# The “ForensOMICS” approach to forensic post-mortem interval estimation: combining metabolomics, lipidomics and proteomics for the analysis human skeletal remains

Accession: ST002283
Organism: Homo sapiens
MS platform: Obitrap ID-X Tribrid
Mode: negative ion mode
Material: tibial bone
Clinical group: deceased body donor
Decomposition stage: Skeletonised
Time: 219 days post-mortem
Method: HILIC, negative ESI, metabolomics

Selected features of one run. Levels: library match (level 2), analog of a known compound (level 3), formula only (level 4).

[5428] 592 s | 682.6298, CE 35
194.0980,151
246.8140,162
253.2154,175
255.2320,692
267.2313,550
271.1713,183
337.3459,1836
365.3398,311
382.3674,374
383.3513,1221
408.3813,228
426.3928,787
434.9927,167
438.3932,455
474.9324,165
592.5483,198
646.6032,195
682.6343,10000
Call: Composition C42H84NO5-; not identified further. (p = 0.98).
Fragment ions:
- 682.6343: C42H84NO5- precursor
- 438.3932: C27H52NO3-
- 426.3928: C26H52NO3-
- 408.3813: C26H50NO2-
- 383.3513: C24H47O3-
- 382.3674: C24H48NO2-
- 365.3398: C24H45O2-
- 337.3459: C23H45O-
- 267.2313: C17H31O2-
- 255.2320: C16H31O2-
- 253.2154: C16H29O2-

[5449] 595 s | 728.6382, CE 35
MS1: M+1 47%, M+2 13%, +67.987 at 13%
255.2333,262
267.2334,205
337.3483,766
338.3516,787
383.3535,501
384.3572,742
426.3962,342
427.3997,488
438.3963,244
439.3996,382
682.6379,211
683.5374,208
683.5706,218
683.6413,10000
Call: Composition C43H86NO7-; not identified further. (p = 0.97).
Fragment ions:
- 383.3535: C24H47O3-
- 337.3483: C23H45O-

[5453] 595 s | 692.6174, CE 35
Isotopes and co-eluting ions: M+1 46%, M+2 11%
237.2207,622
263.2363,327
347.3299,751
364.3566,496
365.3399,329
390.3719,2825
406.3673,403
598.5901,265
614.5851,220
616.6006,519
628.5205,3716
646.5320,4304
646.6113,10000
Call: Composition C43H82NO5-; not identified further. (p = 1.00).
Fragment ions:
- 646.6113: C42H80NO3- loss of CH2O2
- 616.6006: C41H78NO2- loss of C2H4O3
- 406.3673: C26H48NO2-
- 390.3719: C26H48NO-
- 364.3566: C24H46NO-
- 347.3299: C24H43O-
- 237.2207: C16H29O-

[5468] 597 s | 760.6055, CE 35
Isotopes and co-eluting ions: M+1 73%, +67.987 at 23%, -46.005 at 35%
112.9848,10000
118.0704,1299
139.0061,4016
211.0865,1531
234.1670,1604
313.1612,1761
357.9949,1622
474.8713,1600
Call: Composition C44H83NNaO7-; not identified further. Another ion of the same compound would help confirm this. (p = 0.96).
Fragment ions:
- 112.9848: C2H2NaO4-

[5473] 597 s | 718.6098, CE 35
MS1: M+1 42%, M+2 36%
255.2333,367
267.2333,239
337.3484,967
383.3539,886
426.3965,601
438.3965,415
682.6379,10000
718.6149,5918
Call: C42H85ClNO5-; most likely C42H85NO5 as [M+Cl]-. No structure assigned. (p = 0.95).
Fragment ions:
- 718.6149: C42H85ClNO5- precursor
- 682.6379: C42H84NO5- loss of HCl
- 426.3965: C26H52NO3-
- 337.3484: C23H45O-

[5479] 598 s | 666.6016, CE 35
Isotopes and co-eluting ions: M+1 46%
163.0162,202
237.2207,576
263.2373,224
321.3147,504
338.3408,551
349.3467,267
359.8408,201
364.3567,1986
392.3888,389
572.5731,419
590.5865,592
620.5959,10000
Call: Composition C41H80NO5-; not identified further. (p = 1.00).
Fragment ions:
- 620.5959: C40H78NO3- loss of CH2O2
- 590.5865: C39H76NO2- loss of C2H4O3
- 572.5731: C39H74NO- loss of C2H6O4
- 364.3567: C24H46NO-
- 338.3408: C22H44NO-
- 321.3147: C22H41O-
- 237.2207: C16H29O-

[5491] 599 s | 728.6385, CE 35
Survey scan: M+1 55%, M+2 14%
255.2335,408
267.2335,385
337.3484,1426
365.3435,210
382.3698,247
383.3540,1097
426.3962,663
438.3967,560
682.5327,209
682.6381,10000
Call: Composition C43H86NO7-; not identified further. (p = 0.98).
Fragment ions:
- 682.6381: C42H84NO5- loss of CH2O2
- 438.3967: C27H52NO3-
- 426.3962: C26H52NO3-
- 337.3484: C23H45O-
- 255.2335: C16H31O2-

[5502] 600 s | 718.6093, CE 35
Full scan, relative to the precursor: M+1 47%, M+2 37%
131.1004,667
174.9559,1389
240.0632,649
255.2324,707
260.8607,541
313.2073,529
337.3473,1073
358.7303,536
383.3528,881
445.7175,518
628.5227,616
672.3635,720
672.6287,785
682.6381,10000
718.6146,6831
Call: C42H85ClNO5-; most likely C42H85NO5 as [M+Cl]-. No structure assigned. (p = 0.92).
Fragment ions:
- 718.6146: C42H85ClNO5- precursor
- 682.6381: C42H84NO5- loss of HCl
- 383.3528: C24H47O3-
- 337.3473: C23H45O-
- 255.2324: C16H31O2-
- 240.0632: C8H15ClNO5-

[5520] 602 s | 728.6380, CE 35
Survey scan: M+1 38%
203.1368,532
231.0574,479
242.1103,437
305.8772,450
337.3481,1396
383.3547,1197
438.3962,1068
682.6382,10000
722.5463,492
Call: Composition C43H86NO7-; not identified further. (p = 0.98).
Fragment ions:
- 682.6382: C42H84NO5- loss of CH2O2
- 438.3962: C27H52NO3-
- 337.3481: C23H45O-

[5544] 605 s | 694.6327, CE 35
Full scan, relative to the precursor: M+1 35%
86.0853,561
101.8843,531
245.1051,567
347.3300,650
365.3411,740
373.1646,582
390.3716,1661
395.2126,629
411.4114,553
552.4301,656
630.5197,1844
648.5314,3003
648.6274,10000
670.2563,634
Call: Composition C43H84NO5-; not identified further. (p = 0.99).
Fragment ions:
- 648.6274: C42H82NO3- loss of CH2O2
- 390.3716: C26H48NO-
- 365.3411: C24H45O2-
- 347.3300: C24H43O-

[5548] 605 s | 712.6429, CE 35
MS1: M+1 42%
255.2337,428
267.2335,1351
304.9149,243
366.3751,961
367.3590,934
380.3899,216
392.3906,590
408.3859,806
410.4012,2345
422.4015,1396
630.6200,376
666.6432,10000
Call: C43H86NO6-; most likely C42H85NO4 as [M+HCOO]-. No structure assigned. (p = 0.95).
Fragment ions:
- 666.6432: C42H84NO4- loss of CH2O2
- 422.4015: C27H52NO2-
- 410.4012: C26H52NO2-
- 408.3859: C26H50NO2-
- 392.3906: C26H50NO-
- 367.3590: C24H47O2-
- 366.3751: C24H48NO-
- 267.2335: C17H31O2-
- 255.2337: C16H31O2-

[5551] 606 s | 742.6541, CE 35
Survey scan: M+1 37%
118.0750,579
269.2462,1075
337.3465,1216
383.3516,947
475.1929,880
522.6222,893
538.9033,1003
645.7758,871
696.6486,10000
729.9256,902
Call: Composition C44H88NO7-; not identified further. (p = 0.94).
Fragment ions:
- 696.6486: C43H86NO5- loss of CH2O2
- 383.3516: C24H47O3-
- 337.3465: C23H45O-
- 269.2462: C17H33O2-

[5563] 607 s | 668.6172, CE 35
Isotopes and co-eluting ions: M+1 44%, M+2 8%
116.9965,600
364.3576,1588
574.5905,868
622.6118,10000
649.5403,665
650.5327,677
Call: Composition C41H82NO5-; not identified further. (p = 1.00).
Fragment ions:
- 622.6118: C40H80NO3- loss of CH2O2
- 574.5905: C39H76NO- loss of C2H6O4
- 364.3576: C24H46NO-

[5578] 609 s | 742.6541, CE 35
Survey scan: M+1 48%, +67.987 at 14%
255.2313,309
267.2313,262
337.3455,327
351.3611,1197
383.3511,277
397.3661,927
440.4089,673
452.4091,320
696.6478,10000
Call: Composition C44H88NO7-; not identified further. (p = 1.00).
Fragment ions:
- 696.6478: C43H86NO5- loss of CH2O2
- 440.4089: C27H54NO3-
- 397.3661: C25H49O3-
- 351.3611: C24H47O-

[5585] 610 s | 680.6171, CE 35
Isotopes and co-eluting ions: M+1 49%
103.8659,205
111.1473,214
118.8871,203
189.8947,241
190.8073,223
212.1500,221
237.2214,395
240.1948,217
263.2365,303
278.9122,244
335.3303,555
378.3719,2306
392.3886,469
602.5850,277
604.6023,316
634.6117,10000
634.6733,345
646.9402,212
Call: Composition C42H82NO5-; not identified further. (p = 1.00).
Fragment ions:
- 634.6117: C41H80NO3- loss of CH2O2
- 392.3886: C26H50NO-
- 378.3719: C25H48NO-
- 335.3303: C23H43O-

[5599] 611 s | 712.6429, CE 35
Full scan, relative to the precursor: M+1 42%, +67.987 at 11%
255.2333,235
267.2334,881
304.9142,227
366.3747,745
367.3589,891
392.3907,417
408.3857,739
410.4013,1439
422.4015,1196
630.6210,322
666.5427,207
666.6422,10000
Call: C43H86NO6-; most likely C42H85NO4 as [M+HCOO]-. No structure assigned. Class: Sphingolipids. (p = 0.96).
Fragment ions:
- 666.6422: C42H84NO4- loss of CH2O2
- 422.4015: C27H52NO2-
- 410.4013: C26H52NO2-
- 408.3857: C26H50NO2-
- 392.3907: C26H50NO-
- 367.3589: C24H47O2-
- 366.3747: C24H48NO-
- 267.2334: C17H31O2-

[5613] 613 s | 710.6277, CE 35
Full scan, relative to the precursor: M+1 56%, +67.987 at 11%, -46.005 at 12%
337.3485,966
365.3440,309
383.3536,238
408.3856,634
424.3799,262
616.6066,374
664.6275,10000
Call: Composition C43H84NO6-; not identified further. (p = 1.00).
Fragment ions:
- 664.6275: C42H82NO4- loss of CH2O2
- 408.3856: C26H50NO2-
- 337.3485: C23H45O-

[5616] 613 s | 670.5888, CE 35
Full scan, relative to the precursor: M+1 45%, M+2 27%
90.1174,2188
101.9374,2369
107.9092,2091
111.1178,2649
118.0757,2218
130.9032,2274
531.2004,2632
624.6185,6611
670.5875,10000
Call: Unknown.

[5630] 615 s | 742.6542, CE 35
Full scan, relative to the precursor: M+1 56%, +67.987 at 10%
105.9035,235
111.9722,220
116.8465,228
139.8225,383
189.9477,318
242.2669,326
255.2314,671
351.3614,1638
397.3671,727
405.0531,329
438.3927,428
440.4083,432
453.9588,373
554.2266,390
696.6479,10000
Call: Composition C44H88NO7-; not identified further. (p = 1.00).
Fragment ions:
- 696.6479: C43H86NO5- loss of CH2O2
- 440.4083: C27H54NO3-
- 438.3927: C27H52NO3-
- 397.3671: C25H49O3-
- 351.3614: C24H47O-
- 255.2314: C16H31O2-

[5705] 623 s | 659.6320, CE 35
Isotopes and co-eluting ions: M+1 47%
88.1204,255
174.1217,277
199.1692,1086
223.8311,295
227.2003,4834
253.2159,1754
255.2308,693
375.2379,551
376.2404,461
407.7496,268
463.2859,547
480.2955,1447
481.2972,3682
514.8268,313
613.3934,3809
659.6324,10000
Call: Unassigned.

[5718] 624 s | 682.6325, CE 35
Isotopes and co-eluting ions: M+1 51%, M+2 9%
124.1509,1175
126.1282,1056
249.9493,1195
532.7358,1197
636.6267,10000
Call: Composition C42H84NO5-; not identified further. (p = 0.92).
Fragment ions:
- 636.6267: C41H82NO3- loss of CH2O2
- 126.1282: C8H16N-

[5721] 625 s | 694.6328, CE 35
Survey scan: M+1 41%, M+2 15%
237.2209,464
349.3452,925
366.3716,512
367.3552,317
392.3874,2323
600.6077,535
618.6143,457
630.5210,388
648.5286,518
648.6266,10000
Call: Composition C43H84NO5-; not identified further. (p = 1.00).
Fragment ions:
- 648.6266: C42H82NO3- loss of CH2O2
- 618.6143: C41H80NO2- loss of C2H4O3
- 600.6077: C41H78NO- loss of C2H6O4
- 392.3874: C26H50NO-
- 366.3716: C24H48NO-
- 349.3452: C24H45O-
- 237.2209: C16H29O-

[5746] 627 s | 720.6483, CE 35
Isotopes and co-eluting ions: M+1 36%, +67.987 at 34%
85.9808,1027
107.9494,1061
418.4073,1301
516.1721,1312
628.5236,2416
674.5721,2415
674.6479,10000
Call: [M+HCOO]- of Cer 44:2;O2, C44H85NO3. (p = 0.91).
Fragment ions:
- 674.6479: C44H84NO3- loss of CH2O2
- 418.4073: C28H52NO-

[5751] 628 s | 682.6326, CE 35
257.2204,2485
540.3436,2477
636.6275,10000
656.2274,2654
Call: Composition C42H84NO5-; not identified further. (p = 0.93).
Fragment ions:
- 636.6275: C41H82NO3- loss of CH2O2

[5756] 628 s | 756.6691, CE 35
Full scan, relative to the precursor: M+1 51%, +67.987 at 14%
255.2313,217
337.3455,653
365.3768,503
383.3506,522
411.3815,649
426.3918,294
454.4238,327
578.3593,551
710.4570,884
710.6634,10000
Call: Composition C45H90NO7-; not identified further. (p = 1.00).
Fragment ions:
- 710.6634: C44H88NO5- loss of CH2O2
- 411.3815: C26H51O3-
- 383.3506: C24H47O3-
- 365.3768: C25H49O-
- 337.3455: C23H45O-

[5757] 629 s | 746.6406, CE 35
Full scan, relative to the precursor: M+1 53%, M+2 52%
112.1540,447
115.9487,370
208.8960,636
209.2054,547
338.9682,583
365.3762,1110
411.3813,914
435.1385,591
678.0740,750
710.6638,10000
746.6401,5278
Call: [M+Cl]- of Cer 44:0;O4, C44H89NO5. (p = 0.91).
Fragment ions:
- 746.6401: C44H89ClNO5- precursor
- 710.6638: C44H88NO5- loss of HCl
- 411.3813: C26H51O3-
- 365.3762: C25H49O-

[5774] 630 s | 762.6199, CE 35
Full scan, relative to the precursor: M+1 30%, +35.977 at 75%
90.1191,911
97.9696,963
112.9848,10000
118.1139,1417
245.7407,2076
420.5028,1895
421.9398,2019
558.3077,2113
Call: Composition C44H85NNaO7-; not identified further. Another ion of the same compound would help confirm this. (p = 0.98).
Fragment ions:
- 112.9848: C2H2NaO4-

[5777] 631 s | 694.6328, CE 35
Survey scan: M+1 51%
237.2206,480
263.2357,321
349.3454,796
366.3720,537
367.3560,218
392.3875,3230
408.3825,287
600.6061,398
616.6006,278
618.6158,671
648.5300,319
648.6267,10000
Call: Composition C43H84NO5-; not identified further. (p = 1.00).
Fragment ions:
- 648.6267: C42H82NO3- loss of CH2O2
- 618.6158: C41H80NO2- loss of C2H4O3
- 392.3875: C26H50NO-
- 366.3720: C24H48NO-
- 349.3454: C24H45O-
- 237.2206: C16H29O-

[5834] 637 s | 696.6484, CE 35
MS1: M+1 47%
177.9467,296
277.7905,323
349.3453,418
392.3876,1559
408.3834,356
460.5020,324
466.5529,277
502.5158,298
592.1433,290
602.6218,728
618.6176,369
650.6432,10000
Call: [M+HCOO]- of C42H85NO3. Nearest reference: Cer 42:0;O2; the fit is partial.
Fragment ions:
- 650.6432: C42H84NO3- loss of CH2O2
- 618.6176: C41H80NO2- loss of C2H6O3
- 408.3834: C26H50NO2-
- 392.3876: C26H50NO-
- 349.3453: C24H45O-
